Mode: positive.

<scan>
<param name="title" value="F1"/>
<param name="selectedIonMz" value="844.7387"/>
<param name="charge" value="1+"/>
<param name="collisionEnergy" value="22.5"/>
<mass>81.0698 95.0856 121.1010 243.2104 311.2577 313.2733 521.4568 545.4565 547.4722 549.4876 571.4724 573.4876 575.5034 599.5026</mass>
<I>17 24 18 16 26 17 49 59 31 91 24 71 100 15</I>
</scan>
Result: [M+NH4]+ of TG 50:4, C53H94O6 (rule-based lipid annotation). It comes off at 819 s.
Peak formulas, by exact mass: 599.5026 C39H67O4+; 575.5034 C37H67O4+; 573.4876 C37H65O4+; 571.4724 C37H63O4+; 549.4876 C35H65O4+; 547.4722 C35H63O4+; 545.4565 C35H61O4+; 521.4568 C33H61O4+; 313.2733 C19H37O3+; 311.2577 C19H35O3+; 243.2104 C18H27+; 121.1010 C9H13+; 95.0856 C7H11+; 81.0698 C6H9+

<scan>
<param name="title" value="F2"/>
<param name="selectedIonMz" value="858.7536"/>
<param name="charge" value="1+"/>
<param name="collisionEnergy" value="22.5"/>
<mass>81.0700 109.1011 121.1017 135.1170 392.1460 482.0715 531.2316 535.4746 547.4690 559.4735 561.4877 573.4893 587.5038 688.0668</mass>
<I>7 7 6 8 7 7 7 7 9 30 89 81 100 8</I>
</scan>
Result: Level 3: TG 51:4 | C54H96O6 | [M+NH4]+. It comes off at 819 s.
Peak formulas, by exact mass: 587.5038 C38H67O4+; 573.4893 C37H65O4+; 561.4877 C36H65O4+; 559.4735 C36H63O4+; 547.4690 C35H63O4+; 535.4746 C34H63O4+; 135.1170 C10H15+; 121.1017 C9H13+; 109.1011 C8H13+; 81.0700 C6H9+

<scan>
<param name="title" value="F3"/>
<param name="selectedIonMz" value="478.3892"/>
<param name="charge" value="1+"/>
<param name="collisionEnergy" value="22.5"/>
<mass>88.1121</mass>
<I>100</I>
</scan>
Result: The ion is C29H52NO4+. (p = 0.97). It comes off at 824 s.
Peak formulas, by exact mass: 88.1121 C5H14N+

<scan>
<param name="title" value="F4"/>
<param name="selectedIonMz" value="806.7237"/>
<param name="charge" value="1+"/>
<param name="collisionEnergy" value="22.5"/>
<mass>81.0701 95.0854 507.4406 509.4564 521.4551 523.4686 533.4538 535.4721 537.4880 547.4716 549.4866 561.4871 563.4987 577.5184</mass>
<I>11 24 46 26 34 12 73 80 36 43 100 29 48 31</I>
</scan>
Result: [M+NH4]+ of TG 47:2, C50H92O6 (rule-based lipid annotation). It comes off at 826 s.
Peak formulas, by exact mass: 577.5184 C37H69O4+; 561.4871 C36H65O4+; 549.4866 C35H65O4+; 547.4716 C35H63O4+; 537.4880 C34H65O4+; 535.4721 C34H63O4+; 533.4538 C34H61O4+; 521.4551 C33H61O4+; 509.4564 C32H61O4+; 507.4406 C32H59O4+; 95.0854 C7H11+; 81.0701 C6H9+

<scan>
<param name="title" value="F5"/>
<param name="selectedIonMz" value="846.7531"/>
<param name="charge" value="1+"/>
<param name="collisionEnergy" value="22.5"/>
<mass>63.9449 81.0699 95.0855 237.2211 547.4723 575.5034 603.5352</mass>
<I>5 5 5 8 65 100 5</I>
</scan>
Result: [M+NH4]+ of TG 50:3, C53H96O6 (rule-based lipid annotation). It comes off at 827 s.
Peak formulas, by exact mass: 603.5352 C39H71O4+; 575.5034 C37H67O4+; 547.4723 C35H63O4+; 237.2211 C16H29O+; 95.0855 C7H11+; 81.0699 C6H9+

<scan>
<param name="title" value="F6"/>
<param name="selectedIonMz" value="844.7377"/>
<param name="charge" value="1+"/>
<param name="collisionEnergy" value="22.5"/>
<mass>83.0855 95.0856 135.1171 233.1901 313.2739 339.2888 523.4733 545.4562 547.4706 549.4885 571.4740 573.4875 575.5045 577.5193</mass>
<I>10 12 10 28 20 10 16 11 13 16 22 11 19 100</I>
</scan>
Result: [M+NH4]+ of TG 50:4, C53H94O6 (rule-based lipid annotation). Only the total of carbons and double bonds is known. It comes off at 828 s.
Peak formulas, by exact mass: 577.5193 C37H69O4+; 575.5045 C37H67O4+; 573.4875 C37H65O4+; 571.4740 C37H63O4+; 549.4885 C35H65O4+; 547.4706 C35H63O4+; 545.4562 C35H61O4+; 523.4733 C33H63O4+; 339.2888 C21H39O3+; 313.2739 C19H37O3+; 233.1901 C16H25O+; 135.1171 C10H15+; 95.0856 C7H11+; 83.0855 C6H11+

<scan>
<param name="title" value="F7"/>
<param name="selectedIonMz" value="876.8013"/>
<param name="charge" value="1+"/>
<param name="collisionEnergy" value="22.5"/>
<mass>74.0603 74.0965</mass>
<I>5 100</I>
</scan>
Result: The ion is C55H106NO6+. Class: Glycerolipids. (p = 0.94). It comes off at 828 s.

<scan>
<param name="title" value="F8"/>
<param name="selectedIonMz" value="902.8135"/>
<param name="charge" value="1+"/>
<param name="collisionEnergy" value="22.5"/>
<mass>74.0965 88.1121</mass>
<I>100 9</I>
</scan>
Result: The ion is C57H108NO6+. Class: Glycerolipids. (p = 0.98). It comes off at 830 s.

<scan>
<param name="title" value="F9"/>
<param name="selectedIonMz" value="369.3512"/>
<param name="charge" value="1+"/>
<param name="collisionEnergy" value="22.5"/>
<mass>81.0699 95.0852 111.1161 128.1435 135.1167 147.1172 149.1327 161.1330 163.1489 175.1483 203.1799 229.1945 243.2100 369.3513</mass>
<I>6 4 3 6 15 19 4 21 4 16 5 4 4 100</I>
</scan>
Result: The ion is C27H45+. Class: Steroids and steroid derivatives. (p = 1.00). It comes off at 832 s.
Peak formulas, by exact mass: 369.3513 C27H45+ (precursor); 243.2100 C18H27+; 229.1945 C17H25+; 203.1799 C15H23+; 175.1483 C13H19+; 163.1489 C12H19+; 161.1330 C12H17+; 149.1327 C11H17+; 147.1172 C11H15+; 135.1167 C10H15+; 111.1161 C8H15+; 95.0852 C7H11+; 81.0699 C6H9+

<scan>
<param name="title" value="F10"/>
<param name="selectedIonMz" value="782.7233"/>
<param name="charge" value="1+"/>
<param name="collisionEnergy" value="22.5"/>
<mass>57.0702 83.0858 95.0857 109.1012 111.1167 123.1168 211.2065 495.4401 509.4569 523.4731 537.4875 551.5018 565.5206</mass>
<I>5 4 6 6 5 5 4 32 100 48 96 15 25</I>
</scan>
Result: Level 3: TG 45:0 | C48H92O6 | [M+NH4]+. It comes off at 835 s.
Peak formulas, by exact mass: 565.5206 C36H69O4+; 551.5018 C35H67O4+; 537.4875 C34H65O4+; 523.4731 C33H63O4+; 509.4569 C32H61O4+; 495.4401 C31H59O4+; 211.2065 C14H27O+; 123.1168 C9H15+; 111.1167 C8H15+; 109.1012 C8H13+; 95.0857 C7H11+; 83.0858 C6H11+; 57.0702 C4H9+

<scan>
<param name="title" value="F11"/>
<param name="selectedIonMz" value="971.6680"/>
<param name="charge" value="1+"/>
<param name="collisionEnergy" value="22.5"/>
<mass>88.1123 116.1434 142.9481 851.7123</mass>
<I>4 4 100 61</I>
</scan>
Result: Unassigned. It comes off at 835 s.

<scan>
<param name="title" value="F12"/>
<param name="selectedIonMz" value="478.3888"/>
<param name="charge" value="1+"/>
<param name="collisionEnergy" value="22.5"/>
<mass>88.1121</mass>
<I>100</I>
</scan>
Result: The ion is C29H52NO4+. (p = 0.97). It comes off at 835 s.
Peak formulas, by exact mass: 88.1121 C5H14N+

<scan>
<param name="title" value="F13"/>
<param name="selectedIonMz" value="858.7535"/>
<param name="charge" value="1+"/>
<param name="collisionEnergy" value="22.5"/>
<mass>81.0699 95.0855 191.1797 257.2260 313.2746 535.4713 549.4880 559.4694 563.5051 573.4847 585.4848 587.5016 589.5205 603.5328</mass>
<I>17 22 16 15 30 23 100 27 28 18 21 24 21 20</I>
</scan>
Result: triacylglycerol; TG 51:4; C54H96O6; [M+NH4]+. It comes off at 835 s.
Peak formulas, by exact mass: 603.5328 C39H71O4+; 589.5205 C38H69O4+; 587.5016 C38H67O4+; 585.4848 C38H65O4+; 573.4847 C37H65O4+; 563.5051 C36H67O4+; 559.4694 C36H63O4+; 549.4880 C35H65O4+; 535.4713 C34H63O4+; 313.2746 C19H37O3+; 257.2260 C19H29+; 191.1797 C14H23+; 95.0855 C7H11+; 81.0699 C6H9+

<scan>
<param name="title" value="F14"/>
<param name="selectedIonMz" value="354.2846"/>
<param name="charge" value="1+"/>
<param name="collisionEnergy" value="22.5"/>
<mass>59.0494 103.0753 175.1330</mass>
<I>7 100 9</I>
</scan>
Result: C17H40NO6+; most likely C17H36O6 as [M+NH4]+. No structure assigned. Class: Organooxygen compounds. (p = 0.93). It comes off at 837 s.
Possible structures for C17H36O6 [M+NH4]+ (probability): CCCCOCCOCCOCOCCOCCOCCCC 0.24; other 0.76
Peak formulas, by exact mass: 175.1330 C9H19O3+; 103.0753 C5H11O2+; 59.0494 C3H7O+

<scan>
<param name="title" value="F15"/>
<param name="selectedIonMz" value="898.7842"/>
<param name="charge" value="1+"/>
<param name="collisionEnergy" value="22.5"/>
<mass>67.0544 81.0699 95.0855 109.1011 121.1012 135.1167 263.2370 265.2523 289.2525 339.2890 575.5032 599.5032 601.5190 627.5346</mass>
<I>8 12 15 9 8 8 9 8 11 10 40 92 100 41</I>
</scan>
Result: Lipid: TG 54:5 (C57H100O6, [M+NH4]+). It comes off at 838 s.
Peak formulas, by exact mass: 627.5346 C41H71O4+; 601.5190 C39H69O4+; 599.5032 C39H67O4+; 575.5032 C37H67O4+; 339.2890 C21H39O3+; 289.2525 C20H33O+; 265.2523 C18H33O+; 263.2370 C18H31O+; 135.1167 C10H15+; 121.1012 C9H13+; 109.1011 C8H13+; 95.0855 C7H11+; 81.0699 C6H9+; 67.0544 C5H7+

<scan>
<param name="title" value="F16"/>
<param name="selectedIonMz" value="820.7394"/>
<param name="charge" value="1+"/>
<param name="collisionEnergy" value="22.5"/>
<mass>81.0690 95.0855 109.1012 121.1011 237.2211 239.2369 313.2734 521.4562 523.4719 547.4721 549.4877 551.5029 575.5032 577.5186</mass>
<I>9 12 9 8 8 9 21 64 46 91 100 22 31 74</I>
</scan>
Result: Level 3: TG 48:2 | C51H94O6 | [M+NH4]+. Only the total of carbons and double bonds is known. It comes off at 839 s.
Peak formulas, by exact mass: 577.5186 C37H69O4+; 575.5032 C37H67O4+; 551.5029 C35H67O4+; 549.4877 C35H65O4+; 547.4721 C35H63O4+; 523.4719 C33H63O4+; 521.4562 C33H61O4+; 313.2734 C19H37O3+; 239.2369 C16H31O+; 237.2211 C16H29O+; 121.1011 C9H13+; 109.1012 C8H13+; 95.0855 C7H11+; 81.0690 C6H9+

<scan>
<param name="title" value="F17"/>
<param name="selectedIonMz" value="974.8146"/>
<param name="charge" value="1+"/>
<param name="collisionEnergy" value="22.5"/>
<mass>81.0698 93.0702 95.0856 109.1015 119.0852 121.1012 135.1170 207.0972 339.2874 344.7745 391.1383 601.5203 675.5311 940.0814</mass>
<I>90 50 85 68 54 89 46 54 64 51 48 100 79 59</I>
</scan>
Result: C63H108NO6+; most likely C63H104O6 as [M+NH4]+. No structure assigned. Class: Glycerolipids. (p = 1.00). It comes off at 839 s.
Peak formulas, by exact mass: 675.5311 C45H71O4+; 601.5203 C39H69O4+; 339.2874 C21H39O3+; 135.1170 C10H15+; 121.1012 C9H13+; 119.0852 C9H11+; 109.1015 C8H13+; 95.0856 C7H11+; 93.0702 C7H9+; 81.0698 C6H9+

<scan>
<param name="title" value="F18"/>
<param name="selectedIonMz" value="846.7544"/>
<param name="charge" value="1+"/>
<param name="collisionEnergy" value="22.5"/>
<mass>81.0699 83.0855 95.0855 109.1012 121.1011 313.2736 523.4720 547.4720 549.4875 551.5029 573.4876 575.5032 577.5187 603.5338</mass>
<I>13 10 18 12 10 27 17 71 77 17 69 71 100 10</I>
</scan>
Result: triacylglycerol; TG 50:3; C53H96O6; [M+NH4]+. It comes off at 843 s.
Peak formulas, by exact mass: 603.5338 C39H71O4+; 577.5187 C37H69O4+; 575.5032 C37H67O4+; 573.4876 C37H65O4+; 551.5029 C35H67O4+; 549.4875 C35H65O4+; 547.4720 C35H63O4+; 523.4720 C33H63O4+; 313.2736 C19H37O3+; 121.1011 C9H13+; 109.1012 C8H13+; 95.0855 C7H11+; 83.0855 C6H11+; 81.0699 C6H9+

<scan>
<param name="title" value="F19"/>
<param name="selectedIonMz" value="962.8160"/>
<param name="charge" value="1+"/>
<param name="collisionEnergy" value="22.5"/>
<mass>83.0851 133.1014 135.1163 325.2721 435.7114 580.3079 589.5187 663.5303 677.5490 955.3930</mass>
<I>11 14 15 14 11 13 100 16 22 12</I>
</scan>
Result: Level 3: TG 59:8 | C62H104O6 | [M+NH4]+. It comes off at 843 s.
Peak formulas, by exact mass: 677.5490 C45H73O4+; 589.5187 C38H69O4+; 325.2721 C20H37O3+; 135.1163 C10H15+; 133.1014 C10H13+; 83.0851 C6H11+

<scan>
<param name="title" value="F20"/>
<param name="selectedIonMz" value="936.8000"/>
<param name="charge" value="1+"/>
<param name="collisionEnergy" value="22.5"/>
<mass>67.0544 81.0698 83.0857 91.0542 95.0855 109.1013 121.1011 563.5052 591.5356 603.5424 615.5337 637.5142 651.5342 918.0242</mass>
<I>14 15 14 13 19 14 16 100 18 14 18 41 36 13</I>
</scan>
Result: Tentative composition C60H106NO6+. It comes off at 844 s.
Peak formulas, by exact mass: 651.5342 C43H71O4+; 615.5337 C40H71O4+; 591.5356 C38H71O4+; 563.5052 C36H67O4+; 121.1011 C9H13+; 109.1013 C8H13+; 95.0855 C7H11+; 91.0542 C7H7+; 83.0857 C6H11+; 81.0698 C6H9+; 67.0544 C5H7+

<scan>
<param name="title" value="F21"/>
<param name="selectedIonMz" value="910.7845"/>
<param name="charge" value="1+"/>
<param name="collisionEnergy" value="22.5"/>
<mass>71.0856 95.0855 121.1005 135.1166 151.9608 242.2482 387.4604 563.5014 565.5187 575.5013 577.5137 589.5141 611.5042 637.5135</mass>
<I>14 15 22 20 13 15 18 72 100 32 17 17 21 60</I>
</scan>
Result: Lipid: TG 55:6 (C58H100O6, [M+NH4]+). It comes off at 845 s.
Peak formulas, by exact mass: 611.5042 C40H67O4+; 575.5013 C37H67O4+; 565.5187 C36H69O4+; 563.5014 C36H67O4+; 242.2482 C15H32NO+; 135.1166 C10H15+; 121.1005 C9H13+; 95.0855 C7H11+; 71.0856 C5H11+

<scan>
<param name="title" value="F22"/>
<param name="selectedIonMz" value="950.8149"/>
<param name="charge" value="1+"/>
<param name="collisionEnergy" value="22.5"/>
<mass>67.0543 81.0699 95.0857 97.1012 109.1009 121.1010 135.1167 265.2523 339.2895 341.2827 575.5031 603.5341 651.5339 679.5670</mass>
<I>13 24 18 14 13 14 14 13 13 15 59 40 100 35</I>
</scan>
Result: [M+NH4]+ of TG 58:7, C61H104O6 (rule-based lipid annotation). Sum composition; the individual chains are not resolved. It comes off at 846 s.
Peak formulas, by exact mass: 679.5670 C45H75O4+; 651.5339 C43H71O4+; 603.5341 C39H71O4+; 575.5031 C37H67O4+; 341.2827 C24H37O+; 339.2895 C21H39O3+; 265.2523 C18H33O+; 135.1167 C10H15+; 121.1010 C9H13+; 109.1009 C8H13+; 97.1012 C7H13+; 95.0857 C7H11+; 81.0699 C6H9+; 67.0543 C5H7+

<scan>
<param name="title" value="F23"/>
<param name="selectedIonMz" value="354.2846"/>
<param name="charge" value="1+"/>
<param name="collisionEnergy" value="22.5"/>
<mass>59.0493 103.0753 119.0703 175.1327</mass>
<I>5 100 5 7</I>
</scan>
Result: C17H40NO6+; most likely C17H36O6 as [M+NH4]+. No structure assigned. Class: Organooxygen compounds. (p = 0.93). It comes off at 846 s.
Possible structures for C17H36O6 [M+NH4]+ (probability): CCCCOCCOCCOCOCCOCCOCCCC 0.24; other 0.76
Peak formulas, by exact mass: 175.1327 C9H19O3+; 119.0703 C5H11O3+; 103.0753 C5H11O2+; 59.0493 C3H7O+

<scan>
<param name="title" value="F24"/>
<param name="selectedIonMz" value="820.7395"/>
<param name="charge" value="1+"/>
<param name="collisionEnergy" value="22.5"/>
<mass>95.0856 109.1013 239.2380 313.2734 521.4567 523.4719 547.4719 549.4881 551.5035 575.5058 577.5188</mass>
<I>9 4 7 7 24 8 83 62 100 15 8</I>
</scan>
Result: Level 3: TG 48:2 | C51H94O6 | [M+NH4]+. It comes off at 847 s.
Peak formulas, by exact mass: 577.5188 C37H69O4+; 575.5058 C37H67O4+; 551.5035 C35H67O4+; 549.4881 C35H65O4+; 547.4719 C35H63O4+; 523.4719 C33H63O4+; 521.4567 C33H61O4+; 313.2734 C19H37O3+; 239.2380 C16H31O+; 109.1013 C8H13+; 95.0856 C7H11+

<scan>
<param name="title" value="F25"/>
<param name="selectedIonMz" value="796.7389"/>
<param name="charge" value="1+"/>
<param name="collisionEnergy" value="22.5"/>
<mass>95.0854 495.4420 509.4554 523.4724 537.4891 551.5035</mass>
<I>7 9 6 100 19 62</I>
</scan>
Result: [M+NH4]+ of TG 46:0, C49H94O6 (rule-based lipid annotation). It comes off at 848 s.
Peak formulas, by exact mass: 551.5035 C35H67O4+; 537.4891 C34H65O4+; 523.4724 C33H63O4+; 509.4554 C32H61O4+; 495.4420 C31H59O4+; 95.0854 C7H11+

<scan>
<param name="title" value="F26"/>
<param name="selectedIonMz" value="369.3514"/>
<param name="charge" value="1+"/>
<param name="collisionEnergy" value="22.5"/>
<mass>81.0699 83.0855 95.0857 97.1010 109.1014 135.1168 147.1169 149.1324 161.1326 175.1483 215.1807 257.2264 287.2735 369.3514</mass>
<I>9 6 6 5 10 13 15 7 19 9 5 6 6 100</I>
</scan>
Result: The ion is C27H45+. Class: Steroids and steroid derivatives. (p = 1.00). It comes off at 849 s.
Peak formulas, by exact mass: 369.3514 C27H45+ (precursor); 287.2735 C21H35+; 257.2264 C19H29+; 215.1807 C16H23+; 175.1483 C13H19+; 161.1326 C12H17+; 149.1324 C11H17+; 147.1169 C11H15+; 135.1168 C10H15+; 109.1014 C8H13+; 97.1010 C7H13+; 95.0857 C7H11+; 83.0855 C6H11+; 81.0699 C6H9+

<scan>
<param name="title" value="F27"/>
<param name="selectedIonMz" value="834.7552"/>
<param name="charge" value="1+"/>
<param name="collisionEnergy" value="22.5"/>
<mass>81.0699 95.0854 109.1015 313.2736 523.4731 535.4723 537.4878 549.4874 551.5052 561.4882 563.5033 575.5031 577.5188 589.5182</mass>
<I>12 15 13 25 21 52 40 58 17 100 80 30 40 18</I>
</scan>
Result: triacylglycerol; TG 49:2; C52H96O6; [M+NH4]+. Sum composition; the individual chains are not resolved. It comes off at 850 s.
Peak formulas, by exact mass: 589.5182 C38H69O4+; 577.5188 C37H69O4+; 575.5031 C37H67O4+; 563.5033 C36H67O4+; 561.4882 C36H65O4+; 551.5052 C35H67O4+; 549.4874 C35H65O4+; 537.4878 C34H65O4+; 535.4723 C34H63O4+; 523.4731 C33H63O4+; 313.2736 C19H37O3+; 109.1015 C8H13+; 95.0854 C7H11+; 81.0699 C6H9+

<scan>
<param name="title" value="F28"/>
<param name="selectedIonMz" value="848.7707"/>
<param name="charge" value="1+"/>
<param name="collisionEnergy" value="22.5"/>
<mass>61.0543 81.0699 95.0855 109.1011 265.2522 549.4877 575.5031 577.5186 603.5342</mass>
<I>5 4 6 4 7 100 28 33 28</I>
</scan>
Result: Level 3: TG 50:2 | C53H98O6 | [M+NH4]+. It comes off at 851 s.
Peak formulas, by exact mass: 603.5342 C39H71O4+; 577.5186 C37H69O4+; 575.5031 C37H67O4+; 549.4877 C35H65O4+; 265.2522 C18H33O+; 109.1011 C8H13+; 95.0855 C7H11+; 81.0699 C6H9+

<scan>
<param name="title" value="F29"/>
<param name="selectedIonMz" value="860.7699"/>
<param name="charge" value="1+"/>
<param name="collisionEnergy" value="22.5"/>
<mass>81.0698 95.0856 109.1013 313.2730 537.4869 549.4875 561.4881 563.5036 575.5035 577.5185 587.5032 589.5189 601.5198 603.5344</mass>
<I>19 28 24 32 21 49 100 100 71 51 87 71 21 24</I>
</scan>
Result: Lipid: TG 51:3 (C54H98O6, [M+NH4]+). It comes off at 851 s.
Peak formulas, by exact mass: 603.5344 C39H71O4+; 601.5198 C39H69O4+; 589.5189 C38H69O4+; 587.5032 C38H67O4+; 577.5185 C37H69O4+; 575.5035 C37H67O4+; 563.5036 C36H67O4+; 561.4881 C36H65O4+; 549.4875 C35H65O4+; 537.4869 C34H65O4+; 313.2730 C19H37O3+; 109.1013 C8H13+; 95.0856 C7H11+; 81.0698 C6H9+

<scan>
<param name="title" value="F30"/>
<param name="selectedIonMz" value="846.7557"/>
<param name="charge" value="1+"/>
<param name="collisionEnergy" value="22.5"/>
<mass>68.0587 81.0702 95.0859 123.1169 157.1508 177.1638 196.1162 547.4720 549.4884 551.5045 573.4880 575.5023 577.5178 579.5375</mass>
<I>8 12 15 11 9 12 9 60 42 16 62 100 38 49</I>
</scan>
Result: Level 3: TG 50:3 | C53H96O6 | [M+NH4]+. It comes off at 853 s.
Peak formulas, by exact mass: 579.5375 C37H71O4+; 577.5178 C37H69O4+; 575.5023 C37H67O4+; 573.4880 C37H65O4+; 551.5045 C35H67O4+; 549.4884 C35H65O4+; 547.4720 C35H63O4+; 177.1638 C13H21+; 123.1169 C9H15+; 95.0859 C7H11+; 81.0702 C6H9+

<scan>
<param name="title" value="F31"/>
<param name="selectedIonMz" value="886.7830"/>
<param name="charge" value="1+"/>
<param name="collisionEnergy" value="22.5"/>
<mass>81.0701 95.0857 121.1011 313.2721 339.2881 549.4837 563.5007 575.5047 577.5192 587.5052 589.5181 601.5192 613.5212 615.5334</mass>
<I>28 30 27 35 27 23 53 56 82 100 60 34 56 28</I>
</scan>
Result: Lipid: TG 53:4 (C56H100O6, [M+NH4]+). Only the total of carbons and double bonds is known. It comes off at 855 s.
Peak formulas, by exact mass: 615.5334 C40H71O4+; 613.5212 C40H69O4+; 601.5192 C39H69O4+; 589.5181 C38H69O4+; 587.5052 C38H67O4+; 577.5192 C37H69O4+; 575.5047 C37H67O4+; 563.5007 C36H67O4+; 339.2881 C21H39O3+; 313.2721 C19H37O3+; 121.1011 C9H13+; 95.0857 C7H11+; 81.0701 C6H9+

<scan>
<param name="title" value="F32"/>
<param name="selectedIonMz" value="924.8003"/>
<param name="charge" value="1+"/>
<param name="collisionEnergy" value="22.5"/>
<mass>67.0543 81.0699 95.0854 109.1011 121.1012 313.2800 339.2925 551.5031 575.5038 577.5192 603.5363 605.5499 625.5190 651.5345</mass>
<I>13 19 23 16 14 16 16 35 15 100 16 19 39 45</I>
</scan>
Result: Lipid: TG 56:6 (C59H102O6, [M+NH4]+). Sum composition; the individual chains are not resolved. It comes off at 856 s.
Peak formulas, by exact mass: 651.5345 C43H71O4+; 625.5190 C41H69O4+; 605.5499 C39H73O4+; 603.5363 C39H71O4+; 577.5192 C37H69O4+; 575.5038 C37H67O4+; 551.5031 C35H67O4+; 339.2925 C24H37N+•; 121.1012 C9H13+; 109.1011 C8H13+; 95.0854 C7H11+; 81.0699 C6H9+; 67.0543 C5H7+

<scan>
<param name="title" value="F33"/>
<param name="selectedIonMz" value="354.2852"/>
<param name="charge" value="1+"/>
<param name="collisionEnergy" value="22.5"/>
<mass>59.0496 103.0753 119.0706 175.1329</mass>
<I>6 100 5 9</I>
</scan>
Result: C17H40NO6+; most likely C17H36O6 as [M+NH4]+. No structure assigned. Class: Organooxygen compounds. (p = 0.94). It comes off at 857 s.
Possible structures for C17H36O6 [M+NH4]+ (probability): CCCCOCCOCCOCOCCOCCOCCCC 0.24; other 0.76
Peak formulas, by exact mass: 175.1329 C9H19O3+; 119.0706 C5H11O3+; 103.0753 C5H11O2+; 59.0496 C3H7O+

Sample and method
Source: Homo sapiens
Acquired on: Thermo Q Exactive Orbitrap
Study design: Monophasic lipid extraction was characterised in HepG2 cancer cells. Cells were treated with a desaturase inhibitor for 24 h and compared with untreated controls to see changes in lipid families.
This injection: time: 24 h; method: Reversed phase; Acquity CSH C18 (100 x 2.1mm, 1.7um); treatment: untreated control; material: HepG2 cells; strain: HepG2
Project: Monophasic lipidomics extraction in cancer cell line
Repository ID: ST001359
